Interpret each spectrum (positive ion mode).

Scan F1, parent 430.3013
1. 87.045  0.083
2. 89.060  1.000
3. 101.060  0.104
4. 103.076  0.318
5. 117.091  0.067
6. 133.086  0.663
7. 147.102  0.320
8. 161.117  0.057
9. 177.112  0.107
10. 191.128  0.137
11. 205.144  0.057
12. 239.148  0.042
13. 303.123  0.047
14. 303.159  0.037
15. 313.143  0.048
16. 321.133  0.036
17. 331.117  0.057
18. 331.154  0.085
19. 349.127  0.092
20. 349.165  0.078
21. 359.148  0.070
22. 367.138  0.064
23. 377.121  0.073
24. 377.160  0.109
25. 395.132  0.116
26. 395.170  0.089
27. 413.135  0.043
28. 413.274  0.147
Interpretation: Ion C19H44NO9+, likely [M+NH4]+ of C19H40O9; structure open. Eluted at 4.9 min.
Peak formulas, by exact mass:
  87.045 C4H7O2+
  89.060 C4H9O2+
  101.060 C5H9O2+
  103.076 C5H11O2+
  117.091 C6H13O2+
  133.086 C6H13O3+
  147.102 C7H15O3+
  161.117 C8H17O3+
  177.112 C8H17O4+
  191.128 C9H19O4+
  205.144 C10H21O4+
  413.274 C19H41O9+ loss of NH3

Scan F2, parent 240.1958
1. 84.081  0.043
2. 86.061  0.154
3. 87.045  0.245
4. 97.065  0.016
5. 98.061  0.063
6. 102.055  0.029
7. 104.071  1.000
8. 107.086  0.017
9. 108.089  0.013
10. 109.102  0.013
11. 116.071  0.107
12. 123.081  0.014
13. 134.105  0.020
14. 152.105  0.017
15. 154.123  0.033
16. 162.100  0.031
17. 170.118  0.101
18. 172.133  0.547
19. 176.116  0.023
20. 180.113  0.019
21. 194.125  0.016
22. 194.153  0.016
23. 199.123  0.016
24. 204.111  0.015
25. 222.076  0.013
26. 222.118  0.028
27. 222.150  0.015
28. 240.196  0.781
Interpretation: Ion C14H26NO2+, likely [M+H]+ of C14H25NO2; structure open. Eluted at 5.0 min.
Peak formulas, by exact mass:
  84.081 C5H10N+
  86.061 C4H8NO+
  87.045 C4H7O2+
  98.061 C5H8NO+
  104.071 C4H10NO2+
  116.071 C5H10NO2+
  170.118 C9H16NO2+ loss of C5H10
  172.133 C9H18NO2+ loss of C5H8
  240.196 C14H26NO2+ precursor
Ranked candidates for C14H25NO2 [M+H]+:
  CC(C)=CCN(CC=C(C)C)CCCC(=O)O (in silico) 11%
  none of these 89%

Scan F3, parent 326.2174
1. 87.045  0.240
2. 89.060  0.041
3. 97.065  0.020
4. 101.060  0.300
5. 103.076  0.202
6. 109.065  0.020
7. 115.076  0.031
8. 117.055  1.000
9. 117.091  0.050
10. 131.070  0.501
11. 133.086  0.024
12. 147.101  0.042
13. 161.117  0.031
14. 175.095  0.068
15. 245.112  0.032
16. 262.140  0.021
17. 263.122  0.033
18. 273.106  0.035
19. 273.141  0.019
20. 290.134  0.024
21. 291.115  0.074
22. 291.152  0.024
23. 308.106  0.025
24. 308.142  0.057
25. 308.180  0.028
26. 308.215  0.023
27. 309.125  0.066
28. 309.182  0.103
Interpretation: Ion C14H32NO7+, likely [M+NH4]+ of C14H28O7; structure open. Eluted at 5.0 min.
Peak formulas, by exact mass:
  87.045 C4H7O2+
  89.060 C4H9O2+
  101.060 C5H9O2+
  103.076 C5H11O2+
  117.055 C5H9O3+
  117.091 C6H13O2+
  131.070 C6H11O3+

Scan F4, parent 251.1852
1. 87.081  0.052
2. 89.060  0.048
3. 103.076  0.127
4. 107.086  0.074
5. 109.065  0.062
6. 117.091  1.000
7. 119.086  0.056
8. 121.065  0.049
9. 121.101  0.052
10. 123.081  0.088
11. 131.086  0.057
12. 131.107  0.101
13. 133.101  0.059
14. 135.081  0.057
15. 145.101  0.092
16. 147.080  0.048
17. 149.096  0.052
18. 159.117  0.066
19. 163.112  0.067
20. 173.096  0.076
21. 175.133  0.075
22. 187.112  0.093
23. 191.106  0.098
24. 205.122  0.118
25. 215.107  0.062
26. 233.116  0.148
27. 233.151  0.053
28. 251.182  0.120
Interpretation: Ion C12H27O5+, likely [M+H]+ of C12H26O5; structure open. Eluted at 4.9 min.
Peak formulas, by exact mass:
  87.081 C5H11O+
  89.060 C4H9O2+
  103.076 C5H11O2+
  107.086 C8H11+
  109.065 C7H9O+
  117.091 C6H13O2+
  119.086 C9H11+
  121.065 C8H9O+
  131.086 C10H11+
  131.107 C7H15O2+
  133.101 C10H13+
  135.081 C9H11O+
  149.096 C10H13O+
  163.112 C11H15O+ loss of CH12O4
  175.133 C9H19O3+ loss of C3H8O2

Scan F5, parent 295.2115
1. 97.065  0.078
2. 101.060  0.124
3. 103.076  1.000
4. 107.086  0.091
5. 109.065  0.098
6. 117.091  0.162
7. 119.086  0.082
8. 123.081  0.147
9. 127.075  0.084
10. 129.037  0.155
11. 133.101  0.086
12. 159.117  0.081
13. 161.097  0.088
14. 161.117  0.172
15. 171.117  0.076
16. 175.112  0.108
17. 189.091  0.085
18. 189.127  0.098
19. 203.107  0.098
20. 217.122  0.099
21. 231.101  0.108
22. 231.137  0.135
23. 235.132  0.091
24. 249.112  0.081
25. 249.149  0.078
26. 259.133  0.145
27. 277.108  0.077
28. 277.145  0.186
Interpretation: Ion C14H31O6+, likely [M+H]+ of C14H30O6; structure open. Eluted at 5.1 min.
Peak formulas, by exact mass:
  97.065 C6H9O+
  101.060 C5H9O2+
  103.076 C5H11O2+
  107.086 C8H11+
  109.065 C7H9O+
  117.091 C6H13O2+
  119.086 C9H11+
  127.075 C7H11O2+
  133.101 C10H13+
  159.117 C12H15+
  161.097 C11H13O+
  161.117 C8H17O3+

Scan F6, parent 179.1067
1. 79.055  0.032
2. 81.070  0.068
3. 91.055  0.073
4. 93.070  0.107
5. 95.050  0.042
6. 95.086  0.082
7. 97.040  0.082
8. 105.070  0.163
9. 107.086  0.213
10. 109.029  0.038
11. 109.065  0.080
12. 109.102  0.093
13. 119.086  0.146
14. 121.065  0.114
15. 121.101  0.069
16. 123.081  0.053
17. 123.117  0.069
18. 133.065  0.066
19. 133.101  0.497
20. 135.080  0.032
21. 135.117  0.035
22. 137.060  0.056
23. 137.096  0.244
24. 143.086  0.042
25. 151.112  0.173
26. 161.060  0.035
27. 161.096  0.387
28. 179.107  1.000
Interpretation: Composition C11H15O2+; not identified further. Eluted at 5.0 min.
Peak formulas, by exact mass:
  79.055 C6H7+
  81.070 C6H9+ loss of C5H6O2
  91.055 C7H7+ loss of C4H8O2
  93.070 C7H9+ loss of C4H6O2
  95.050 C6H7O+ loss of C5H8O
  95.086 C7H11+ loss of C4H4O2
  105.070 C8H9+ loss of C3H6O2
  107.086 C8H11+ loss of C3H4O2
  109.029 C6H5O2+ loss of C5H10
  109.065 C7H9O+ loss of C4H6O
  109.102 C8H13+ loss of C3H2O2
  119.086 C9H11+ loss of C2H4O2
  121.065 C8H9O+ loss of C3H6O
  123.117 C9H15+ loss of C2O2
  133.065 C9H9O+ loss of C2H6O
  133.101 C10H13+ loss of CH2O2
  135.080 C9H11O+ loss of C2H4O
  135.117 C10H15+ loss of CO2
  137.060 C8H9O2+ loss of C3H6
  137.096 C9H13O+ loss of C2H2O
  143.086 C11H11+ loss of 2 H2O
  151.112 C10H15O+ loss of CO
  161.096 C11H13O+ loss of H2O
  179.107 C11H15O2+ precursor

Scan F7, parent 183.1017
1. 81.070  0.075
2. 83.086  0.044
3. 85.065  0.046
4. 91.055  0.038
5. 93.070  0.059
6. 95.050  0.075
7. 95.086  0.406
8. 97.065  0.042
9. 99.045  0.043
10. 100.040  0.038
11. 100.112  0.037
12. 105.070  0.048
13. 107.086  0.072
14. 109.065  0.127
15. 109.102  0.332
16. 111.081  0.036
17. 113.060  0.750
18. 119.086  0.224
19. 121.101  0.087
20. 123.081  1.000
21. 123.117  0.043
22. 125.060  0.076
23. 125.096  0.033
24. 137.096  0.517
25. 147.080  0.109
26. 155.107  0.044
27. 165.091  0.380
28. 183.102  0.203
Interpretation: Composition C10H15O3+; not identified further. Eluted at 4.8 min.
Peak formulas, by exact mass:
  81.070 C6H9+
  83.086 C6H11+
  85.065 C5H9O+ loss of C5H6O2
  93.070 C7H9+ loss of C3H6O3
  95.050 C6H7O+ loss of C4H8O2
  95.086 C7H11+ loss of C3H4O3
  97.065 C6H9O+ loss of C4H6O2
  99.045 C5H7O2+ loss of C5H8O
  105.070 C8H9+ loss of C2H6O3
  107.086 C8H11+ loss of C2H4O3
  109.065 C7H9O+ loss of C3H6O2
  109.102 C8H13+ loss of C2H2O3
  113.060 C6H9O2+ loss of C4H6O
  119.086 C9H11+ loss of CH2O2 + H2O
  125.060 C7H9O2+ loss of C3H6O
  137.096 C9H13O+ loss of CH2O2
  147.080 C10H11O+ loss of 2 H2O
  155.107 C9H15O2+ loss of CO
  165.091 C10H13O2+ loss of H2O
  183.102 C10H15O3+ precursor

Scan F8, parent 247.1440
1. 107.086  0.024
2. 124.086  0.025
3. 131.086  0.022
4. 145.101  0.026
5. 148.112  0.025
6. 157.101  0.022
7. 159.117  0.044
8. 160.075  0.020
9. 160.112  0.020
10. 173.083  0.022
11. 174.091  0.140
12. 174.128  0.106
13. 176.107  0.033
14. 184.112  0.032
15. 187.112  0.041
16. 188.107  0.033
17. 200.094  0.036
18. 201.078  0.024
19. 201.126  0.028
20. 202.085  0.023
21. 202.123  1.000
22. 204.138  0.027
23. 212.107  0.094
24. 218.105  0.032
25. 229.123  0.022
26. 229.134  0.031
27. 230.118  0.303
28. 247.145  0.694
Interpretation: Composition C14H19N2O2+; not identified further. Eluted at 5.1 min.
Peak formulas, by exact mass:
  159.117 C12H15+ loss of C2H4N2O2
  174.091 C11H12NO+ loss of C3H7NO
  174.128 C12H16N+ loss of C2H3NO2
  187.112 C13H15O+ loss of CH4N2O
  202.123 C13H16NO+ loss of CH3NO
  212.107 C14H14NO+ loss of H2O + NH3
  230.118 C14H16NO2+ loss of NH3
  247.145 C14H19N2O2+ precursor

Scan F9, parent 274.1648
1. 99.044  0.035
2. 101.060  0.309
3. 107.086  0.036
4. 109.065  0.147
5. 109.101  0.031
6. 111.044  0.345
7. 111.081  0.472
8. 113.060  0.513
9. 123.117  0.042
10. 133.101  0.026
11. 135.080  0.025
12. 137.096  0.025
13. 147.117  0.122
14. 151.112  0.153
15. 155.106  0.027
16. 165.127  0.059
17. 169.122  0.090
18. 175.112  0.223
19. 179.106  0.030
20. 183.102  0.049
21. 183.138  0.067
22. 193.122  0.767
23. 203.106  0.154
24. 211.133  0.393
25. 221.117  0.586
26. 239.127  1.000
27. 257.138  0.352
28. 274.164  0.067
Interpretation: Ion C13H24NO5+, likely [M+NH4]+ of C13H20O5; structure open. Eluted at 5.0 min.
Peak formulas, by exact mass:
  101.060 C5H9O2+
  109.065 C7H9O+
  111.044 C6H7O2+
  111.081 C7H11O+
  113.060 C6H9O2+
  123.117 C9H15+
  147.117 C11H15+
  151.112 C10H15O+
  165.127 C11H17O+
  169.122 C10H17O2+
  175.112 C12H15O+ loss of CH9NO4
  183.102 C10H15O3+ loss of C3H9NO2
  183.138 C11H19O2+ loss of C2H5NO3
  193.122 C12H17O2+ loss of CH7NO3
  203.106 C13H15O2+ loss of H9NO3
  211.133 C12H19O3+ loss of CH5NO2
  221.117 C13H17O3+ loss of 2 H2O + NH3
  239.127 C13H19O4+ loss of H2O + NH3
  257.138 C13H21O5+ loss of NH3
  274.164 C13H24NO5+ precursor
Ranked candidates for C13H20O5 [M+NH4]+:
  CC1CC(C)(C2OC(=O)C(C)C(O)C2C)OC1=O 37%
  CC(=O)C1(C)CC2(O)CC(C)(C(C)=O)OC2(C)O1 8%
  none of these 55%

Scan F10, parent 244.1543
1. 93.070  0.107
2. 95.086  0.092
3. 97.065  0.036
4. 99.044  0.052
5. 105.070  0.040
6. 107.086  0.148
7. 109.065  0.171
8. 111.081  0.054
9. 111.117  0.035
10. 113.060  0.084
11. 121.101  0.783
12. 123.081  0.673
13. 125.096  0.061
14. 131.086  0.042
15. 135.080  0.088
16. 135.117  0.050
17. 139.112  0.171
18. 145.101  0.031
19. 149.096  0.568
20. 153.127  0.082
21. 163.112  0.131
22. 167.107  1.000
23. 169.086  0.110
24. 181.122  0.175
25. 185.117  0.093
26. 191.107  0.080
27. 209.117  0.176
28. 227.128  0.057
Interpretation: Composition C12H22NO4+; not identified further. Eluted at 5.0 min.
Peak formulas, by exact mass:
  93.070 C7H9+
  95.086 C7H11+
  99.044 C5H7O2+
  105.070 C8H9+
  107.086 C8H11+
  109.065 C7H9O+
  111.081 C7H11O+
  113.060 C6H9O2+
  125.096 C8H13O+
  131.086 C10H11+
  135.080 C9H11O+
  135.117 C10H15+
  139.112 C9H15O+
  149.096 C10H13O+ loss of C2H9NO3
  153.127 C10H17O+ loss of C2H5NO3
  163.112 C11H15O+ loss of CH7NO3
  167.107 C10H15O2+ loss of C2H7NO2
  169.086 C9H13O3+ loss of C3H9NO
  181.122 C11H17O2+ loss of CH5NO2
  185.117 C10H17O3+ loss of C2H5NO
  191.107 C12H15O2+ loss of 2 H2O + NH3
  209.117 C12H17O3+ loss of H2O + NH3
  227.128 C12H19O4+ loss of NH3

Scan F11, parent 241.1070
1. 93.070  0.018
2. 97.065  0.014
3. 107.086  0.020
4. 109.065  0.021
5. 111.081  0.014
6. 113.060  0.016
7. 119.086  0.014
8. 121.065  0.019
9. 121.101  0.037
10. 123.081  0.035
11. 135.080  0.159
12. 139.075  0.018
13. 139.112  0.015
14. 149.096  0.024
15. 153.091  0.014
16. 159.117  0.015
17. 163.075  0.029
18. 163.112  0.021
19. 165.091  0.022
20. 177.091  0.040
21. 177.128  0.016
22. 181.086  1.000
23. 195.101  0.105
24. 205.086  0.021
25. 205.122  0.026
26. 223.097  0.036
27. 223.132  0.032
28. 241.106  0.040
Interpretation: Ion C12H17O5+, likely [M+H]+ of C12H16O5; structure open. Eluted at 4.8 min.
Peak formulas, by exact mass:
  135.080 C9H11O+
  181.086 C10H13O3+ loss of C2H4O2
  195.101 C11H15O3+ loss of CH2O2
  241.106 C12H17O5+ precursor

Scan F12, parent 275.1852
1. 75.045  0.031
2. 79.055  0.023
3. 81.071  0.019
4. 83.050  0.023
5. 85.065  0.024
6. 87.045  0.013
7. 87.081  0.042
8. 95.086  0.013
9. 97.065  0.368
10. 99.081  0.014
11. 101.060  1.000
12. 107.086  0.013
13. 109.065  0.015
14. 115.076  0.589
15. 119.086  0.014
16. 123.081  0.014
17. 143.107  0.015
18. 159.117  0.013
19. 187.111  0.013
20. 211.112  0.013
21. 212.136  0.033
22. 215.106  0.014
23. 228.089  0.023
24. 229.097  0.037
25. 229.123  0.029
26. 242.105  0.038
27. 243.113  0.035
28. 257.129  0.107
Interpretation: Composition C14H27O5+; not identified further. Eluted at 4.8 min.
Peak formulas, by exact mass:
  87.081 C5H11O+
  97.065 C6H9O+
  101.060 C5H9O2+
  115.076 C6H11O2+

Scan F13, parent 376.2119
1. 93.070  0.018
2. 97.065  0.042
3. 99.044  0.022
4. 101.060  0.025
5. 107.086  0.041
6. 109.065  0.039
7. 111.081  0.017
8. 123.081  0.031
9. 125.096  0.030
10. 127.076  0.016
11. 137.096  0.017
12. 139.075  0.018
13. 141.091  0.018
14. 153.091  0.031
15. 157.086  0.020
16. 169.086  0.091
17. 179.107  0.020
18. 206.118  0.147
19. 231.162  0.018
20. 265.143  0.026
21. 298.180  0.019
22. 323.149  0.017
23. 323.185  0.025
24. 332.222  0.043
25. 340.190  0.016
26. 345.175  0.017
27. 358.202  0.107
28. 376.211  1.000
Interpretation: Ion C21H30NO5+, likely [M+H]+ of C21H29NO5; structure open. Eluted at 5.1 min.
Peak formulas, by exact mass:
  93.070 C7H9+
  97.065 C6H9O+
  99.044 C5H7O2+
  101.060 C5H9O2+
  107.086 C8H11+
  109.065 C7H9O+
  111.081 C7H11O+
  125.096 C8H13O+
  127.076 C7H11O2+
  137.096 C9H13O+
  139.075 C8H11O2+
  141.091 C8H13O2+
  153.091 C9H13O2+
  157.086 C8H13O3+
  169.086 C9H13O3+
  179.107 C11H15O2+
  206.118 C12H16NO2+
  231.162 C15H21NO+•
  265.143 C15H21O4+
  323.185 C18H27O5+ loss of C3H3N
  332.222 C20H30NO3+ loss of CO2
  358.202 C21H28NO4+ loss of H2O
  376.211 C21H30NO5+ precursor
Ranked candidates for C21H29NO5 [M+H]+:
  CCC1C2C(CCCN3C(C4CCC(=O)O4)CCC23)OC12C=C(C)C(=O)O2 21%
  none of these 79%

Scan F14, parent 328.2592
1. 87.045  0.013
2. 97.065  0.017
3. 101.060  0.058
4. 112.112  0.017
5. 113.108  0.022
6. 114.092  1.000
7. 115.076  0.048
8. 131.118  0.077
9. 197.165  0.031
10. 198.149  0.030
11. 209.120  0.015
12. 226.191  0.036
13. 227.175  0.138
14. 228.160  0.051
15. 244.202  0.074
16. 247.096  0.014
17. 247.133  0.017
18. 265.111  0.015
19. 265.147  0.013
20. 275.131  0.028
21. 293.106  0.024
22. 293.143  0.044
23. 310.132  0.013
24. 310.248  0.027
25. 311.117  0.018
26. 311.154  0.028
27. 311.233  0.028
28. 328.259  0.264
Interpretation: Ion C17H34N3O3+, likely [M+H]+ of C17H33N3O3; structure open. Eluted at 4.9 min.
Peak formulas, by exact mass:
  101.060 C5H9O2+
  114.092 C6H12NO+
  115.076 C6H11O2+
  131.118 C6H15N2O+
  227.175 C12H23N2O2+
  228.160 C12H22NO3+
  244.202 C12H26N3O2+ loss of C5H8O
  328.259 C17H34N3O3+ precursor

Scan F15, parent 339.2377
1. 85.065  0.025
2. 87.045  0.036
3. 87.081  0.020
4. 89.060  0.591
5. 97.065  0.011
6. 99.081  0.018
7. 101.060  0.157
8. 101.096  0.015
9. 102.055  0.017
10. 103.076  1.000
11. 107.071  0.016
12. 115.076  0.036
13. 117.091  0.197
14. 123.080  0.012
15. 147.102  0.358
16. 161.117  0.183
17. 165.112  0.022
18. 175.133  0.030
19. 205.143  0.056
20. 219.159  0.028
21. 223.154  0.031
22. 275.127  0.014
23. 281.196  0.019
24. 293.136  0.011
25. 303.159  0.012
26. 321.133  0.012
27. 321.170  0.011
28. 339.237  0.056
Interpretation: Ion C16H35O7+, likely [M+H]+ of C16H34O7; structure open. Eluted at 5.1 min.
Peak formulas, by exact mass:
  89.060 C4H9O2+
  101.060 C5H9O2+
  103.076 C5H11O2+
  117.091 C6H13O2+
  147.102 C7H15O3+
  161.117 C8H17O3+
  205.143 C10H21O4+
  339.237 C16H35O7+ precursor

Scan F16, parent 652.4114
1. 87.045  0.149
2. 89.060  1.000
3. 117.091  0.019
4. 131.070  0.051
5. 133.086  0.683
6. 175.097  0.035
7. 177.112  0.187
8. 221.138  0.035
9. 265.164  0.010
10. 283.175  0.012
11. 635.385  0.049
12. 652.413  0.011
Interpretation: [M+NH4]+ of C28H58O15. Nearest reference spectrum HO-PEG14-OH, OCCOCCOCCOCCOCCOCCOCCOCCOCCOCCOCCOCCOCCOCCO; the fit is partial, so an isomer is as likely. Eluted at 4.8 min.
Peak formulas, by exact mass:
  87.045 C4H7O2+
  89.060 C4H9O2+
  117.091 C6H13O2+
  131.070 C6H11O3+
  133.086 C6H13O3+
  175.097 C8H15O4+
  177.112 C8H17O4+
  221.138 C10H21O5+
  635.385 C28H59O15+ loss of NH3
  652.413 C28H62NO15+ precursor

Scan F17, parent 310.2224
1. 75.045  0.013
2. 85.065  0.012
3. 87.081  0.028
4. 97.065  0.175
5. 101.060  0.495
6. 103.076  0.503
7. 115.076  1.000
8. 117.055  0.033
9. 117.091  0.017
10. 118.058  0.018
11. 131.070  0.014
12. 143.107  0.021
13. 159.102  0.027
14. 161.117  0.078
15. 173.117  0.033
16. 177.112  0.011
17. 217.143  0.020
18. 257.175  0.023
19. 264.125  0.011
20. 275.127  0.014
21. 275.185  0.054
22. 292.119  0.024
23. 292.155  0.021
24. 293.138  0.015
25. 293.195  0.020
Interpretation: Ion C14H32NO6+, likely [M+NH4]+ of C14H28O6; structure open. Eluted at 4.9 min.
Peak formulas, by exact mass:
  97.065 C6H9O+
  101.060 C5H9O2+
  103.076 C5H11O2+
  115.076 C6H11O2+
  161.117 C8H17O3+
  275.185 C14H27O5+ loss of H2O + NH3

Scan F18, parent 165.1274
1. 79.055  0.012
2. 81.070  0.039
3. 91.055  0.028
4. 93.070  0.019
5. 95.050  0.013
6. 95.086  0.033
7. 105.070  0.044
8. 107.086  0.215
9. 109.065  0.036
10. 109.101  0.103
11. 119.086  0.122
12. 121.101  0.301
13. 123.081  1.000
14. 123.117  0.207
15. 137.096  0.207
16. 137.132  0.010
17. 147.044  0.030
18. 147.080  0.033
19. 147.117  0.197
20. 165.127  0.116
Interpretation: Composition C11H17O+; not identified further. Eluted at 4.9 min.
Peak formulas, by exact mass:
  105.070 C8H9+ loss of C3H8O
  107.086 C8H11+ loss of C3H6O
  109.101 C8H13+ loss of C3H4O
  119.086 C9H11+ loss of C2H6O
  123.117 C9H15+ loss of C2H2O
  137.096 C9H13O+ loss of C2H4
  147.117 C11H15+ loss of H2O
  165.127 C11H17O+ precursor

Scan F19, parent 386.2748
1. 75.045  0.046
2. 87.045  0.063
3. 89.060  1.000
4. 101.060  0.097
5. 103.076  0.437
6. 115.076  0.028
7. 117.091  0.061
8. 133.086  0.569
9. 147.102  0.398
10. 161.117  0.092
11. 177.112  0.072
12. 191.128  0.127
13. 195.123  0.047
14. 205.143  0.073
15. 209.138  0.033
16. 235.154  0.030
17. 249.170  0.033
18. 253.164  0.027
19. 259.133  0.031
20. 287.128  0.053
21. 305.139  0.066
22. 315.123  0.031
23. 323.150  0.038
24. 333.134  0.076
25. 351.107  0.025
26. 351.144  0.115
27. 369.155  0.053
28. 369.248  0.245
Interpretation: Ion C17H40NO8+, likely [M+NH4]+ of C17H36O8; structure open. Likely class: Organooxygen compounds. Eluted at 4.8 min.
Peak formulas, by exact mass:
  75.045 C3H7O2+
  87.045 C4H7O2+
  89.060 C4H9O2+
  101.060 C5H9O2+
  103.076 C5H11O2+
  117.091 C6H13O2+
  133.086 C6H13O3+
  147.102 C7H15O3+
  161.117 C8H17O3+
  177.112 C8H17O4+
  191.128 C9H19O4+
  195.123 C8H19O5+
  205.143 C10H21O4+
  369.248 C17H37O8+ loss of NH3

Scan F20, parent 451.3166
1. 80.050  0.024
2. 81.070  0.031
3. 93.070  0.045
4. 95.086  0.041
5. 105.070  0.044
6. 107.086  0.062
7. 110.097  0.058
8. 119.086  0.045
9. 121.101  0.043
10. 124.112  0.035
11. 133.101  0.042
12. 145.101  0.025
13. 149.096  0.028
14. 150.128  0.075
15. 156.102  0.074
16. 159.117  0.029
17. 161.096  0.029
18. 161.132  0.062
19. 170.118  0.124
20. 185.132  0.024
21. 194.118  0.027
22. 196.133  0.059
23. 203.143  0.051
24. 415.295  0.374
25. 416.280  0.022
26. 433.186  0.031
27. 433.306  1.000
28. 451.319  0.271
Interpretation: Composition C25H43N2O5+; not identified further. Eluted at 5.0 min.
Peak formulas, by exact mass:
  93.070 C7H9+
  95.086 C7H11+
  105.070 C8H9+
  107.086 C8H11+
  110.097 C7H12N+
  119.086 C9H11+
  133.101 C10H13+
  150.128 C10H16N+
  156.102 C8H14NO2+
  161.132 C12H17+
  170.118 C9H16NO2+
  196.133 C11H18NO2+
  203.143 C14H19O+
  415.295 C25H39N2O3+ loss of 2 H2O
  433.306 C25H41N2O4+ loss of H2O
  451.319 C25H43N2O5+ precursor

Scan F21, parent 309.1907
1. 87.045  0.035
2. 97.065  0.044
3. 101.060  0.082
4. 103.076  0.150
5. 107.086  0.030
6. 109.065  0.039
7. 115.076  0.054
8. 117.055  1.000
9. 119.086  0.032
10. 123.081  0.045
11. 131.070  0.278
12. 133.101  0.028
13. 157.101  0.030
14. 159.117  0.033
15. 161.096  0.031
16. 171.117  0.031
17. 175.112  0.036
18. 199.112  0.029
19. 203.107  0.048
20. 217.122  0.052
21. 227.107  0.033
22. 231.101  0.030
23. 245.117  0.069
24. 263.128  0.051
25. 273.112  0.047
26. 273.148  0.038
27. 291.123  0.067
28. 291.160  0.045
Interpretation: Ion C14H29O7+, likely [M+H]+ of C14H28O7; structure open. Eluted at 4.9 min.
Peak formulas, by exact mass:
  97.065 C6H9O+
  101.060 C5H9O2+
  103.076 C5H11O2+
  115.076 C6H11O2+
  117.055 C5H9O3+
  131.070 C6H11O3+

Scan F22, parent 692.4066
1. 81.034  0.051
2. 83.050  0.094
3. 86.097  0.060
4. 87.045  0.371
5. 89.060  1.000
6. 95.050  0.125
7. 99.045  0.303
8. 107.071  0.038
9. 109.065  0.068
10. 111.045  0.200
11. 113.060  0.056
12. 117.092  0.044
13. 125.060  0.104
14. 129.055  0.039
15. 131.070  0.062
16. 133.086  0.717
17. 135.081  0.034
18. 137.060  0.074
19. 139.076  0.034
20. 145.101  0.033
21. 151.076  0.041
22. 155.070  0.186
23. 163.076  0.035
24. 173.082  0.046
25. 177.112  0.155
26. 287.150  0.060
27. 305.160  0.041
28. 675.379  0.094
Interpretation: Ion C30H62NO16+, likely [M+NH4]+ of C30H58O16; structure open. Eluted at 4.8 min.
Peak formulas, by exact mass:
  81.034 C5H5O+
  83.050 C5H7O+
  87.045 C4H7O2+
  89.060 C4H9O2+
  95.050 C6H7O+
  99.045 C5H7O2+
  109.065 C7H9O+
  111.045 C6H7O2+
  113.060 C6H9O2+
  117.092 C6H13O2+
  125.060 C7H9O2+
  131.070 C6H11O3+
  133.086 C6H13O3+
  137.060 C8H9O2+
  151.076 C9H11O2+
  155.070 C8H11O3+
  173.082 C8H13O4+
  177.112 C8H17O4+
  287.150 C14H23O6+
  305.160 C14H25O7+

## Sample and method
Source given for the study: Bacillariophyta
Instrument: Q Exactive
Preparation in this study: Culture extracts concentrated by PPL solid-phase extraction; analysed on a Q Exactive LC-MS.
Extract: PPL solid-phase extraction
Project: Non-targeted metabolomics of diatom culture extracts
Tags: Diatom, Exometabolome, Environmental Metabolomics
